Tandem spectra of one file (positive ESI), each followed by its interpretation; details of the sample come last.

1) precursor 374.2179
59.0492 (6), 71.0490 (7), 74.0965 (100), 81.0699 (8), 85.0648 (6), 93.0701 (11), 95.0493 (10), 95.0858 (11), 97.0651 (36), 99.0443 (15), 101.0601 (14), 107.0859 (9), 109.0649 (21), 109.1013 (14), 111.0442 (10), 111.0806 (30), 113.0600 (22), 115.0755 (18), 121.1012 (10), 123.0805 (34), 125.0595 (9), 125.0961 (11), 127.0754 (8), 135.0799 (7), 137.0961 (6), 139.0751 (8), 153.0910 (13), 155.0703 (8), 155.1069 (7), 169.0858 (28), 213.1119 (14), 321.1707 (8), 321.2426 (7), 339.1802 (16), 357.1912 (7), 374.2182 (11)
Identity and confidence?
Ion formula C18H32NO7+; adduct and structure open. Confidence 0.93. Eluted at 4.9 min.
Peak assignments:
374.2182: C18H32NO7+ precursor
357.1912: C18H29O7+ loss of NH3
339.1802: C18H27O6+ loss of H2O + NH3
321.1707: C18H25O5+ loss of 2 H2O + NH3
213.1119: C11H17O4+ loss of C7H15NO3
169.0858: C9H13O3+
155.1069: C9H15O2+
155.0703: C8H11O3+
153.0910: C9H13O2+
139.0751: C8H11O2+
137.0961: C9H13O+
135.0799: C9H11O+
127.0754: C7H11O2+
125.0961: C8H13O+
125.0595: C7H9O2+
123.0805: C8H11O+
121.1012: C9H13+
115.0755: C6H11O2+
113.0600: C6H9O2+
111.0806: C7H11O+
111.0442: C6H7O2+
109.1013: C8H13+
109.0649: C7H9O+
107.0859: C8H11+
101.0601: C5H9O2+
99.0443: C5H7O2+
97.0651: C6H9O+
95.0858: C7H11+
95.0493: C6H7O+
93.0701: C7H9+
85.0648: C5H9O+
81.0699: C6H9+
71.0490: C4H7O+
59.0492: C3H7O+

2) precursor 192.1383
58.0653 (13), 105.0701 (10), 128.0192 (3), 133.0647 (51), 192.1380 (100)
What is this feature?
Ion formula C12H18NO+; adduct and structure open. Confidence 0.91. Eluted at 4.9 min.
Structure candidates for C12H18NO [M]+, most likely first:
(4-acetylphenyl)methyl-trimethylazanium, CC(=O)c1ccc(C[N+](C)(C)C)cc1 (30%)
none of these (70%)
Peak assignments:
192.1380: C12H18NO+ precursor
133.0647: C9H9O+ loss of C3H9N
105.0701: C8H9+ loss of C4H9NO
58.0653: C3H8N+ loss of C9H10O

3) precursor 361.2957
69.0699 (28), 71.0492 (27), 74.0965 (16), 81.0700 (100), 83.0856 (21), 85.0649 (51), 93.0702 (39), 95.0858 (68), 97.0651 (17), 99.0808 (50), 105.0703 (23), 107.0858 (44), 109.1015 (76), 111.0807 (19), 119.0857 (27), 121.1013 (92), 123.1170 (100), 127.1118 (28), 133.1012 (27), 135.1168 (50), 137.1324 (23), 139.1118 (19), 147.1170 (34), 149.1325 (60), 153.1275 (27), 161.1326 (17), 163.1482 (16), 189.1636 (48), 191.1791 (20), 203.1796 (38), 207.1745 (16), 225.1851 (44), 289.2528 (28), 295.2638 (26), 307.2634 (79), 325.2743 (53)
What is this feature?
Ion C20H41O5+, likely [M+H]+ of C20H40O5; structure open. Confidence 0.95. Eluted at 4.8 min.
Peak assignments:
325.2743: C20H37O3+ loss of 2 H2O
307.2634: C20H35O2+ loss of 3 H2O
295.2638: C19H35O2+ loss of CH6O3
289.2528: C20H33O+ loss of H8O4
191.1791: C14H23+ loss of C6H18O5
189.1636: C14H21+ loss of C6H20O5
163.1482: C12H19+ loss of C8H22O5
161.1326: C12H17+
153.1275: C10H17O+
149.1325: C11H17+
147.1170: C11H15+
139.1118: C9H15O+
137.1324: C10H17+
135.1168: C10H15+
133.1012: C10H13+
127.1118: C8H15O+
123.1170: C9H15+
121.1013: C9H13+
119.0857: C9H11+
111.0807: C7H11O+
109.1015: C8H13+
107.0858: C8H11+
105.0703: C8H9+
99.0808: C6H11O+
97.0651: C6H9O+
95.0858: C7H11+
93.0702: C7H9+
85.0649: C5H9O+
83.0856: C6H11+
81.0700: C6H9+
71.0492: C4H7O+
69.0699: C5H9+

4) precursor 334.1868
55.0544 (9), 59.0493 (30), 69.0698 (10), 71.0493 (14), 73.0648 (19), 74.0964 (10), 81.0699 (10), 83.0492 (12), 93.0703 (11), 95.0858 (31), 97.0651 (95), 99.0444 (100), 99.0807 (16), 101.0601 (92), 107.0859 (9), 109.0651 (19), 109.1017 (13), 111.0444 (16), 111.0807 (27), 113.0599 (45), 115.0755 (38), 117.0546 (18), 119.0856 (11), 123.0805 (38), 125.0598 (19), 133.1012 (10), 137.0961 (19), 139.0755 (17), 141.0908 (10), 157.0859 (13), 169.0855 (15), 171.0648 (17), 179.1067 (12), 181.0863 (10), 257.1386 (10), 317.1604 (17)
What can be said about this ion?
Ion formula C15H28NO7+; adduct and structure open. Confidence 0.95. Eluted at 4.9 min.
Peak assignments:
317.1604: C15H25O7+ loss of NH3
257.1386: C13H21O5+ loss of C2H7NO2
181.0863: C10H13O3+ loss of C5H15NO4
179.1067: C11H15O2+ loss of C4H13NO5
171.0648: C8H11O4+ loss of C7H17NO3
169.0855: C9H13O3+ loss of C6H15NO4
157.0859: C8H13O3+ loss of C7H15NO4
141.0908: C8H13O2+ loss of C7H15NO5
139.0755: C8H11O2+ loss of C7H17NO5
137.0961: C9H13O+ loss of C6H15NO6
133.1012: C10H13+
125.0598: C7H9O2+
123.0805: C8H11O+
119.0856: C9H11+
117.0546: C5H9O3+
115.0755: C6H11O2+
113.0599: C6H9O2+
111.0807: C7H11O+
111.0444: C6H7O2+
109.1017: C8H13+
109.0651: C7H9O+
107.0859: C8H11+
101.0601: C5H9O2+
99.0807: C6H11O+
99.0444: C5H7O2+
97.0651: C6H9O+
95.0858: C7H11+
93.0703: C7H9+
83.0492: C5H7O+
81.0699: C6H9+
73.0648: C4H9O+
71.0493: C4H7O+
69.0698: C5H9+
59.0493: C3H7O+
55.0544: C4H7+

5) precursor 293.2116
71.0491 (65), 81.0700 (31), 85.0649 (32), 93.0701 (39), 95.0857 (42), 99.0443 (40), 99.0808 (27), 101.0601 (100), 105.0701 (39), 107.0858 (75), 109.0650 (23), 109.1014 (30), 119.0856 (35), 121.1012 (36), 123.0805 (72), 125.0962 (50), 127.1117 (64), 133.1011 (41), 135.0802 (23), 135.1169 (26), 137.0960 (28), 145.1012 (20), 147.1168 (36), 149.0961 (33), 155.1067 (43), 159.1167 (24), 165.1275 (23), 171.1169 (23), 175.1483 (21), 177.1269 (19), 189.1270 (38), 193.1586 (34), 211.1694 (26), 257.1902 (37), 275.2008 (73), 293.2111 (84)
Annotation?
Ion formula C18H29O3+; adduct and structure open. Confidence 0.99. Eluted at 4.9 min.
Peak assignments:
293.2111: C18H29O3+ precursor
275.2008: C18H27O2+ loss of H2O
257.1902: C18H25O+ loss of 2 H2O
211.1694: C13H23O2+ loss of C5H6O
193.1586: C13H21O+ loss of C5H8O2
189.1270: C13H17O+ loss of C5H12O2
177.1269: C12H17O+ loss of C6H12O2
175.1483: C13H19+ loss of C5H10O3
165.1275: C11H17O+ loss of C7H12O2
159.1167: C12H15+ loss of C6H14O3
155.1067: C9H15O2+ loss of C9H14O
149.0961: C10H13O+ loss of C8H16O2
147.1168: C11H15+ loss of C7H14O3
145.1012: C11H13+ loss of C7H16O3
137.0960: C9H13O+ loss of C9H16O2
135.1169: C10H15+ loss of C8H14O3
135.0802: C9H11O+ loss of C9H18O2
133.1011: C10H13+ loss of C8H16O3
127.1117: C8H15O+ loss of C10H14O2
125.0962: C8H13O+ loss of C10H16O2
123.0805: C8H11O+ loss of C10H18O2
121.1012: C9H13+ loss of C9H16O3
119.0856: C9H11+ loss of C9H18O3
109.1014: C8H13+ loss of C10H16O3
109.0650: C7H9O+ loss of C11H20O2
107.0858: C8H11+ loss of C10H18O3
105.0701: C8H9+ loss of C10H20O3
101.0601: C5H9O2+ loss of C13H20O
99.0808: C6H11O+ loss of C12H18O2
99.0443: C5H7O2+ loss of C13H22O
95.0857: C7H11+ loss of C11H18O3
93.0701: C7H9+
85.0649: C5H9O+
81.0700: C6H9+
71.0491: C4H7O+

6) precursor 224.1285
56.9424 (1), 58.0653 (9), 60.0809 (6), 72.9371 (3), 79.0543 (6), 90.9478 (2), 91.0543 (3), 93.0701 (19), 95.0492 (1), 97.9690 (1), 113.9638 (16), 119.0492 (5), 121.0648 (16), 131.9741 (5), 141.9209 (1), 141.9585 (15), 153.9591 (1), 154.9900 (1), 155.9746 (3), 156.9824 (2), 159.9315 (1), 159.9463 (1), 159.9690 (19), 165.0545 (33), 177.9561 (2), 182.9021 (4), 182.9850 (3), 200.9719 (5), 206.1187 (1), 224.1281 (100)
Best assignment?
Ion formula C12H18NO3+; adduct and structure open. Confidence 1.00. Eluted at 4.9 min.
Peak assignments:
224.1281: C12H18NO3+ precursor
165.0545: C9H9O3+ loss of C3H9N
121.0648: C8H9O+ loss of C4H9NO2
119.0492: C8H7O+ loss of C4H11NO2
93.0701: C7H9+ loss of C5H9NO3
91.0543: C7H7+ loss of C5H11NO3
79.0543: C6H7+ loss of C6H11NO3
60.0809: C3H10N+ loss of C9H8O3
58.0653: C3H8N+ loss of C9H10O3

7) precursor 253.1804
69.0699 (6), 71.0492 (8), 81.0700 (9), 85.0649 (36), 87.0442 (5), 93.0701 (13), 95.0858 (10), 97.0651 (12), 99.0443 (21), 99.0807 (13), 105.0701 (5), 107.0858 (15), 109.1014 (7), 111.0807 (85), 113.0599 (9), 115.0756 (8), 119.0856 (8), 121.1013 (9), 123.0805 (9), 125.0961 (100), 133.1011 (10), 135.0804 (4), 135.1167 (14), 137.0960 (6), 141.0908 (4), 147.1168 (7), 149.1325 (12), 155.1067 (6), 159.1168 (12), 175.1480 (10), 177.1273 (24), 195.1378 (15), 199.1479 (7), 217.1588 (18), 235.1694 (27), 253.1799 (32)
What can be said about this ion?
Ion formula C15H25O3+; adduct and structure open. Confidence 1.00. Eluted at 4.8 min.
Peak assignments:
253.1799: C15H25O3+ precursor
235.1694: C15H23O2+ loss of H2O
217.1588: C15H21O+ loss of 2 H2O
199.1479: C15H19+ loss of 3 H2O
195.1378: C12H19O2+ loss of C3H6O
177.1273: C12H17O+ loss of C3H8O2
175.1480: C13H19+ loss of C2H6O3
159.1168: C12H15+ loss of C3H10O3
155.1067: C9H15O2+ loss of C6H10O
149.1325: C11H17+ loss of C4H8O3
147.1168: C11H15+ loss of C4H10O3
141.0908: C8H13O2+ loss of C7H12O
137.0960: C9H13O+ loss of C6H12O2
135.1167: C10H15+ loss of C5H10O3
135.0804: C9H11O+ loss of C6H14O2
133.1011: C10H13+ loss of C5H12O3
125.0961: C8H13O+ loss of C7H12O2
123.0805: C8H11O+ loss of C7H14O2
121.1013: C9H13+ loss of C6H12O3
119.0856: C9H11+ loss of C6H14O3
115.0756: C6H11O2+ loss of C9H14O
113.0599: C6H9O2+ loss of C9H16O
111.0807: C7H11O+ loss of C8H14O2
109.1014: C8H13+ loss of C7H12O3
107.0858: C8H11+ loss of C7H14O3
105.0701: C8H9+ loss of C7H16O3
99.0807: C6H11O+ loss of C9H14O2
99.0443: C5H7O2+ loss of C10H18O
97.0651: C6H9O+ loss of C9H16O2
95.0858: C7H11+ loss of C8H14O3
93.0701: C7H9+ loss of C8H16O3
87.0442: C4H7O2+ loss of C11H18O
85.0649: C5H9O+ loss of C10H16O2
81.0700: C6H9+ loss of C9H16O3
71.0492: C4H7O+ loss of C11H18O2
69.0699: C5H9+ loss of C10H16O3

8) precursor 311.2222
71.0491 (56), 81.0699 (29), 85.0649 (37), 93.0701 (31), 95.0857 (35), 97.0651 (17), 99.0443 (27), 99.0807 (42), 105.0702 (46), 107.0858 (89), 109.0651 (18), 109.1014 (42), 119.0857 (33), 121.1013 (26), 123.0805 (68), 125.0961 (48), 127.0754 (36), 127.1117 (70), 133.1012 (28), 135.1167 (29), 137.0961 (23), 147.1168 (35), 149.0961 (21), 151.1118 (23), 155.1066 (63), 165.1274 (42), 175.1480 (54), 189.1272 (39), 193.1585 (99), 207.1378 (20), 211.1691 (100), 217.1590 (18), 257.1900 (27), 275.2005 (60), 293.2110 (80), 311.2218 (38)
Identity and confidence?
Ion formula C18H31O4+; adduct and structure open. Confidence 0.99. Eluted at 4.9 min.
Peak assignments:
311.2218: C18H31O4+ precursor
293.2110: C18H29O3+ loss of H2O
275.2005: C18H27O2+ loss of 2 H2O
257.1900: C18H25O+ loss of 3 H2O
217.1590: C15H21O+ loss of C3H10O3
211.1691: C13H23O2+ loss of C5H8O2
207.1378: C13H19O2+ loss of C5H12O2
193.1585: C13H21O+ loss of C5H10O3
175.1480: C13H19+ loss of C5H12O4
165.1274: C11H17O+ loss of C7H14O3
155.1066: C9H15O2+ loss of C9H16O2
151.1118: C10H15O+ loss of C8H16O3
149.0961: C10H13O+ loss of C8H18O3
147.1168: C11H15+ loss of C7H16O4
137.0961: C9H13O+ loss of C9H18O3
135.1167: C10H15+ loss of C8H16O4
133.1012: C10H13+ loss of C8H18O4
127.1117: C8H15O+ loss of C10H16O3
127.0754: C7H11O2+ loss of C11H20O2
125.0961: C8H13O+ loss of C10H18O3
123.0805: C8H11O+ loss of C10H20O3
121.1013: C9H13+ loss of C9H18O4
119.0857: C9H11+ loss of C9H20O4
109.1014: C8H13+
109.0651: C7H9O+
107.0858: C8H11+
105.0702: C8H9+
99.0807: C6H11O+
99.0443: C5H7O2+
97.0651: C6H9O+
95.0857: C7H11+
93.0701: C7H9+
85.0649: C5H9O+
81.0699: C6H9+
71.0491: C4H7O+

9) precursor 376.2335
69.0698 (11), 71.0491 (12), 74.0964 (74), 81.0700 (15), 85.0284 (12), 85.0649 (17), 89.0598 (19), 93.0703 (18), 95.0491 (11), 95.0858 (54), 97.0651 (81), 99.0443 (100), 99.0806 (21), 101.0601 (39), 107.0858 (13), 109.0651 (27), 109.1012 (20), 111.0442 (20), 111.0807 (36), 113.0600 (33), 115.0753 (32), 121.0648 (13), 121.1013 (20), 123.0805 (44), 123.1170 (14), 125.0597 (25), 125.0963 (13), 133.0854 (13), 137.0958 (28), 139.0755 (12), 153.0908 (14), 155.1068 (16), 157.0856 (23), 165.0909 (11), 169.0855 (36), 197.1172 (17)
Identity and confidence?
Ion formula C18H34NO7+; adduct and structure open. Confidence 0.98. Eluted at 4.9 min.
Peak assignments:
197.1172: C11H17O3+ loss of C7H17NO4
169.0855: C9H13O3+
165.0909: C10H13O2+
157.0856: C8H13O3+
155.1068: C9H15O2+
153.0908: C9H13O2+
139.0755: C8H11O2+
137.0958: C9H13O+
133.0854: C6H13O3+
125.0963: C8H13O+
125.0597: C7H9O2+
123.1170: C9H15+
123.0805: C8H11O+
121.1013: C9H13+
121.0648: C8H9O+
115.0753: C6H11O2+
113.0600: C6H9O2+
111.0807: C7H11O+
111.0442: C6H7O2+
109.1012: C8H13+
109.0651: C7H9O+
107.0858: C8H11+
101.0601: C5H9O2+
99.0806: C6H11O+
99.0443: C5H7O2+
97.0651: C6H9O+
95.0858: C7H11+
95.0491: C6H7O+
93.0703: C7H9+
89.0598: C4H9O2+
85.0649: C5H9O+
85.0284: C4H5O2+
81.0700: C6H9+
71.0491: C4H7O+
69.0698: C5H9+

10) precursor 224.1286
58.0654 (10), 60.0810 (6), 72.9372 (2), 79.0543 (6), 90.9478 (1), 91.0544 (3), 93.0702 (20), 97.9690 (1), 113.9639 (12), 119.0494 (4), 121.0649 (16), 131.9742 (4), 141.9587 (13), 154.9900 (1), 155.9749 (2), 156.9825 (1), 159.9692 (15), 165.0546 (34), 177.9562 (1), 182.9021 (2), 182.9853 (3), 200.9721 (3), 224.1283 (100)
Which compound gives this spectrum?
Ion formula C12H18NO3+; adduct and structure open. Confidence 1.00. Eluted at 4.8 min.
Peak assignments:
224.1283: C12H18NO3+ precursor
165.0546: C9H9O3+ loss of C3H9N
121.0649: C8H9O+ loss of C4H9NO2
119.0494: C8H7O+ loss of C4H11NO2
93.0702: C7H9+ loss of C5H9NO3
91.0544: C7H7+ loss of C5H11NO3
79.0543: C6H7+ loss of C6H11NO3
60.0810: C3H10N+ loss of C9H8O3
58.0654: C3H8N+ loss of C9H10O3

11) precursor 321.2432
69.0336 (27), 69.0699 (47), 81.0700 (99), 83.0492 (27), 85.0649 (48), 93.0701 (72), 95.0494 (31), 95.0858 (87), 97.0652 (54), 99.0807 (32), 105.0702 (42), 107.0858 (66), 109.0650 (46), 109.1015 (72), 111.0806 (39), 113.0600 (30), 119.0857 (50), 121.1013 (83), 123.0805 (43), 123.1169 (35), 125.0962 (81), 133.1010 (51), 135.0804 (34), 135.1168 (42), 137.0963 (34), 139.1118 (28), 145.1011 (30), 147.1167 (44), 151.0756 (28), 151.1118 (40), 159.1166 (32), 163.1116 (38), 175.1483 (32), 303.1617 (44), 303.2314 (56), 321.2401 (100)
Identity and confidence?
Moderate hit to 5-(1,2,4a,5-tetramethyl-7-oxo-3,4,8,8a-tetrahydro-2H-naphthalen-1-yl)-3-methylpentanoic acid, C(C)(CCC1(C)C(C)CCC2(C)C(C)=CC(=O)CC21)CC(=O)O; C20H32O3 as [M+H]+. The formula is firmer than the structure. The isomer CC1=C(CCC(C)CC(=O)O)C2(C)CCCC(C)(C)C2C(=O)C1 fits about as well. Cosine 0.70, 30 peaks. Eluted at 4.9 min.
Peak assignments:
321.2401: C20H33O3+ precursor
163.1116: C11H15O+ loss of C9H18O2
159.1166: C12H15+ loss of C8H18O3
151.1118: C10H15O+ loss of C10H18O2
147.1167: C11H15+ loss of C9H18O3
145.1011: C11H13+ loss of C9H20O3
137.0963: C9H13O+ loss of C11H20O2
135.1168: C10H15+ loss of C10H18O3
135.0804: C9H11O+ loss of C11H22O2
133.1010: C10H13+ loss of C10H20O3
123.1169: C9H15+ loss of C11H18O3
123.0805: C8H11O+ loss of C12H22O2
121.1013: C9H13+
119.0857: C9H11+
111.0806: C7H11O+
109.1015: C8H13+
109.0650: C7H9O+
107.0858: C8H11+
105.0702: C8H9+
97.0652: C6H9O+
95.0858: C7H11+
95.0494: C6H7O+
93.0701: C7H9+
85.0649: C5H9O+
83.0492: C5H7O+
81.0700: C6H9+
69.0699: C5H9+
69.0336: C4H5O+

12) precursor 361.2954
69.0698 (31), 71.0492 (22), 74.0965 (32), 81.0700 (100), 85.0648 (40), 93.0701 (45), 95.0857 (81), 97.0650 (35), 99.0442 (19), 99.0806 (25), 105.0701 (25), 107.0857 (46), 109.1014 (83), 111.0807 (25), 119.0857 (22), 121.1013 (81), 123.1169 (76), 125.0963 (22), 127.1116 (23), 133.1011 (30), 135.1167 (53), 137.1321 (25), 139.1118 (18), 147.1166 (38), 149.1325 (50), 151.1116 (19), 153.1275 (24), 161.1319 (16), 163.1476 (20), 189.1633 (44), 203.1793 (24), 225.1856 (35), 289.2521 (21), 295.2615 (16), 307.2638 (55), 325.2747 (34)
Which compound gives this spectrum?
Ion C20H41O5+, likely [M+H]+ of C20H40O5; structure open. Confidence 0.95. Eluted at 4.9 min.
Peak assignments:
325.2747: C20H37O3+ loss of 2 H2O
307.2638: C20H35O2+ loss of 3 H2O
295.2615: C19H35O2+ loss of CH6O3
289.2521: C20H33O+ loss of H8O4
189.1633: C14H21+ loss of C6H20O5
163.1476: C12H19+ loss of C8H22O5
161.1319: C12H17+
153.1275: C10H17O+
151.1116: C10H15O+
149.1325: C11H17+
147.1166: C11H15+
139.1118: C9H15O+
137.1321: C10H17+
135.1167: C10H15+
133.1011: C10H13+
127.1116: C8H15O+
125.0963: C8H13O+
123.1169: C9H15+
121.1013: C9H13+
119.0857: C9H11+
111.0807: C7H11O+
109.1014: C8H13+
107.0857: C8H11+
105.0701: C8H9+
99.0806: C6H11O+
99.0442: C5H7O2+
97.0650: C6H9O+
95.0857: C7H11+
93.0701: C7H9+
85.0648: C5H9O+
81.0700: C6H9+
71.0492: C4H7O+
69.0698: C5H9+

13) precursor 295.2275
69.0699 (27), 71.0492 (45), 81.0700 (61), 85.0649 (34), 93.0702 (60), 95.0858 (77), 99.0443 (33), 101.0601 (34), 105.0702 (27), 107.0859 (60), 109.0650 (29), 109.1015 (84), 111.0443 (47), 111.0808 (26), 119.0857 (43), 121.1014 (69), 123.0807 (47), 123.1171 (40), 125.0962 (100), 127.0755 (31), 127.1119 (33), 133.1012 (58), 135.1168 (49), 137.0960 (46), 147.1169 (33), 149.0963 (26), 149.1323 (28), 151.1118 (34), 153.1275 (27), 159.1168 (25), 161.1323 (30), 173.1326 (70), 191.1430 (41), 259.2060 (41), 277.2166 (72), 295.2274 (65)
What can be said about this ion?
Ion formula C18H31O3+; adduct and structure open. Confidence 1.00. Eluted at 4.8 min.
Peak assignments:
295.2274: C18H31O3+ precursor
277.2166: C18H29O2+ loss of H2O
259.2060: C18H27O+ loss of 2 H2O
191.1430: C13H19O+ loss of C5H12O2
161.1323: C12H17+ loss of C6H14O3
159.1168: C12H15+ loss of C6H16O3
153.1275: C10H17O+ loss of C8H14O2
151.1118: C10H15O+ loss of C8H16O2
149.1323: C11H17+ loss of C7H14O3
149.0963: C10H13O+ loss of C8H18O2
147.1169: C11H15+ loss of C7H16O3
137.0960: C9H13O+ loss of C9H18O2
135.1168: C10H15+ loss of C8H16O3
133.1012: C10H13+ loss of C8H18O3
127.1119: C8H15O+ loss of C10H16O2
127.0755: C7H11O2+ loss of C11H20O
125.0962: C8H13O+ loss of C10H18O2
123.1171: C9H15+ loss of C9H16O3
123.0807: C8H11O+ loss of C10H20O2
121.1014: C9H13+ loss of C9H18O3
119.0857: C9H11+ loss of C9H20O3
111.0808: C7H11O+ loss of C11H20O2
111.0443: C6H7O2+ loss of C12H24O
109.1015: C8H13+ loss of C10H18O3
109.0650: C7H9O+ loss of C11H22O2
107.0859: C8H11+ loss of C10H20O3
105.0702: C8H9+ loss of C10H22O3
101.0601: C5H9O2+ loss of C13H22O
99.0443: C5H7O2+ loss of C13H24O
95.0858: C7H11+
93.0702: C7H9+
85.0649: C5H9O+
81.0700: C6H9+
71.0492: C4H7O+
69.0699: C5H9+

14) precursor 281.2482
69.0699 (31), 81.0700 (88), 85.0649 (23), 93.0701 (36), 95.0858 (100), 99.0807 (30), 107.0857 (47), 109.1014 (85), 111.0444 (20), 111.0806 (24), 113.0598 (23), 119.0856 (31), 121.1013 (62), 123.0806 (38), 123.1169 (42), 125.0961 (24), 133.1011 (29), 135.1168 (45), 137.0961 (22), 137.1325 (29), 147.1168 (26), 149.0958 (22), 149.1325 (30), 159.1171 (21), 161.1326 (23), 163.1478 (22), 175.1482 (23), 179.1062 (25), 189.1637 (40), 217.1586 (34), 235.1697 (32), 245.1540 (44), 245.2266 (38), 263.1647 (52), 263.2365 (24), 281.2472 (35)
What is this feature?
Ion formula C18H33O2+; adduct and structure open. Confidence 1.00. Eluted at 4.9 min.
Peak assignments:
281.2472: C18H33O2+ precursor
263.2365: C18H31O+ loss of H2O
245.2266: C18H29+ loss of 2 H2O
163.1478: C12H19+ loss of C6H14O2
149.1325: C11H17+ loss of C7H16O2
149.0958: C10H13O+ loss of C8H20O
147.1168: C11H15+ loss of C7H18O2
137.1325: C10H17+ loss of C8H16O2
137.0961: C9H13O+ loss of C9H20O
135.1168: C10H15+ loss of C8H18O2
133.1011: C10H13+ loss of C8H20O2
125.0961: C8H13O+ loss of C10H20O
123.1169: C9H15+ loss of C9H18O2
123.0806: C8H11O+ loss of C10H22O
121.1013: C9H13+ loss of C9H20O2
119.0856: C9H11+ loss of C9H22O2
113.0598: C6H9O2+ loss of C12H24
111.0806: C7H11O+ loss of C11H22O
111.0444: C6H7O2+ loss of C12H26
109.1014: C8H13+ loss of C10H20O2
107.0857: C8H11+ loss of C10H22O2
99.0807: C6H11O+ loss of C12H22O
95.0858: C7H11+ loss of C11H22O2
93.0701: C7H9+ loss of C11H24O2
85.0649: C5H9O+ loss of C13H24O
81.0700: C6H9+
69.0699: C5H9+

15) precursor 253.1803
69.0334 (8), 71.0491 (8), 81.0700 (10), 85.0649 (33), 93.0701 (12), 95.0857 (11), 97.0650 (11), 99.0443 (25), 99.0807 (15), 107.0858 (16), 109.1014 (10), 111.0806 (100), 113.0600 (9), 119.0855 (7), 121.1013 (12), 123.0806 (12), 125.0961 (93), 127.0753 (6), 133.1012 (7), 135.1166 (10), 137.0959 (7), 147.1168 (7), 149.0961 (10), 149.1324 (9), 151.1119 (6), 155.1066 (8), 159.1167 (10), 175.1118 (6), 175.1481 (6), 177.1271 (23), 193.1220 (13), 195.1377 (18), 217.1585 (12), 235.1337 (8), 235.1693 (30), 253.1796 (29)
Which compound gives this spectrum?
Ion formula C15H25O3+; adduct and structure open. Confidence 1.00. Eluted at 4.9 min.
Peak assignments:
253.1796: C15H25O3+ precursor
235.1693: C15H23O2+ loss of H2O
217.1585: C15H21O+ loss of 2 H2O
195.1377: C12H19O2+ loss of C3H6O
193.1220: C12H17O2+ loss of C3H8O
177.1271: C12H17O+ loss of C3H8O2
175.1481: C13H19+ loss of C2H6O3
175.1118: C12H15O+ loss of C3H10O2
159.1167: C12H15+ loss of C3H10O3
155.1066: C9H15O2+ loss of C6H10O
151.1119: C10H15O+ loss of C5H10O2
149.1324: C11H17+ loss of C4H8O3
149.0961: C10H13O+ loss of C5H12O2
147.1168: C11H15+ loss of C4H10O3
137.0959: C9H13O+ loss of C6H12O2
135.1166: C10H15+ loss of C5H10O3
133.1012: C10H13+ loss of C5H12O3
127.0753: C7H11O2+ loss of C8H14O
125.0961: C8H13O+ loss of C7H12O2
123.0806: C8H11O+ loss of C7H14O2
121.1013: C9H13+ loss of C6H12O3
119.0855: C9H11+ loss of C6H14O3
113.0600: C6H9O2+ loss of C9H16O
111.0806: C7H11O+ loss of C8H14O2
109.1014: C8H13+ loss of C7H12O3
107.0858: C8H11+ loss of C7H14O3
99.0807: C6H11O+ loss of C9H14O2
99.0443: C5H7O2+ loss of C10H18O
97.0650: C6H9O+ loss of C9H16O2
95.0857: C7H11+ loss of C8H14O3
93.0701: C7H9+ loss of C8H16O3
85.0649: C5H9O+ loss of C10H16O2
81.0700: C6H9+ loss of C9H16O3
71.0491: C4H7O+ loss of C11H18O2
69.0334: C4H5O+ loss of C11H20O2

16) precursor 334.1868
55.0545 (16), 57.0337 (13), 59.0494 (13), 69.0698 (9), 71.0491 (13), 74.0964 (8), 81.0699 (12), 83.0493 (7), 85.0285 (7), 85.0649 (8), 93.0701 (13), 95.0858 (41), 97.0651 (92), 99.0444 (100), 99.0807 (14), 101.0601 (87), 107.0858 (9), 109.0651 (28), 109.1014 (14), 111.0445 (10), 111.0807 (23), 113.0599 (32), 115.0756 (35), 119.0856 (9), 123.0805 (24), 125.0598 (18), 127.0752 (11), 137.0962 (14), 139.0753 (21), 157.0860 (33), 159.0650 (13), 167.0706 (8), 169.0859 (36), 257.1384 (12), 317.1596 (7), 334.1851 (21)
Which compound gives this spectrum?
Ion formula C15H28NO7+; adduct and structure open. Confidence 0.95. Eluted at 4.8 min.
Peak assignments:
334.1851: C15H28NO7+ precursor
317.1596: C15H25O7+ loss of NH3
257.1384: C13H21O5+ loss of C2H7NO2
169.0859: C9H13O3+ loss of C6H15NO4
167.0706: C9H11O3+ loss of C6H17NO4
159.0650: C7H11O4+ loss of C8H17NO3
157.0860: C8H13O3+ loss of C7H15NO4
139.0753: C8H11O2+ loss of C7H17NO5
137.0962: C9H13O+ loss of C6H15NO6
127.0752: C7H11O2+
125.0598: C7H9O2+
123.0805: C8H11O+
119.0856: C9H11+
115.0756: C6H11O2+
113.0599: C6H9O2+
111.0807: C7H11O+
111.0445: C6H7O2+
109.1014: C8H13+
109.0651: C7H9O+
107.0858: C8H11+
101.0601: C5H9O2+
99.0807: C6H11O+
99.0444: C5H7O2+
97.0651: C6H9O+
95.0858: C7H11+
93.0701: C7H9+
85.0649: C5H9O+
85.0285: C4H5O2+
83.0493: C5H7O+
81.0699: C6H9+
71.0491: C4H7O+
69.0698: C5H9+
59.0494: C3H7O+
57.0337: C3H5O+
55.0545: C4H7+

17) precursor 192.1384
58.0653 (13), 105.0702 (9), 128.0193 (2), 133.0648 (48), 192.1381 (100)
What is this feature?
Ion formula C12H18NO+; adduct and structure open. Confidence 0.91. Eluted at 4.8 min.
Structure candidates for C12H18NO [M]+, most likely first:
(4-acetylphenyl)methyl-trimethylazanium, CC(=O)c1ccc(C[N+](C)(C)C)cc1 (30%)
none of these (70%)
Peak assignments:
192.1381: C12H18NO+ precursor
133.0648: C9H9O+ loss of C3H9N
105.0702: C8H9+ loss of C4H9NO
58.0653: C3H8N+ loss of C9H10O

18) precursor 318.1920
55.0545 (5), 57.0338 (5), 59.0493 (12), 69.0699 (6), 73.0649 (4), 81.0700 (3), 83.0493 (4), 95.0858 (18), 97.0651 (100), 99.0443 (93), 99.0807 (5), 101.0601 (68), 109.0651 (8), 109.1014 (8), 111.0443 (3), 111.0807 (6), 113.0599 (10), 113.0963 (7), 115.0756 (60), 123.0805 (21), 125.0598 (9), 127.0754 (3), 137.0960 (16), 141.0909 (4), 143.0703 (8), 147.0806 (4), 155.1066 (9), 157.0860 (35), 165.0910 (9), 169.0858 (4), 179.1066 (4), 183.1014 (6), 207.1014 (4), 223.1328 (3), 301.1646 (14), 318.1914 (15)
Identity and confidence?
Ion formula C15H28NO6+; adduct and structure open. Confidence 0.98. Eluted at 4.8 min.
Peak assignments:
318.1914: C15H28NO6+ precursor
301.1646: C15H25O6+ loss of NH3
183.1014: C10H15O3+ loss of C5H13NO3
169.0858: C9H13O3+ loss of C6H15NO3
165.0910: C10H13O2+ loss of C5H15NO4
157.0860: C8H13O3+ loss of C7H15NO3
155.1066: C9H15O2+ loss of C6H13NO4
143.0703: C7H11O3+ loss of C8H17NO3
137.0960: C9H13O+ loss of C6H15NO5
125.0598: C7H9O2+ loss of C8H19NO4
123.0805: C8H11O+ loss of C7H17NO5
115.0756: C6H11O2+
113.0963: C7H13O+
113.0599: C6H9O2+
111.0807: C7H11O+
109.1014: C8H13+
109.0651: C7H9O+
101.0601: C5H9O2+
99.0807: C6H11O+
99.0443: C5H7O2+
97.0651: C6H9O+
95.0858: C7H11+
73.0649: C4H9O+
69.0699: C5H9+
59.0493: C3H7O+
57.0338: C3H5O+
55.0545: C4H7+

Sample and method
Study organism: Cyanobacteria
Instrument: Q Exactive
Preparation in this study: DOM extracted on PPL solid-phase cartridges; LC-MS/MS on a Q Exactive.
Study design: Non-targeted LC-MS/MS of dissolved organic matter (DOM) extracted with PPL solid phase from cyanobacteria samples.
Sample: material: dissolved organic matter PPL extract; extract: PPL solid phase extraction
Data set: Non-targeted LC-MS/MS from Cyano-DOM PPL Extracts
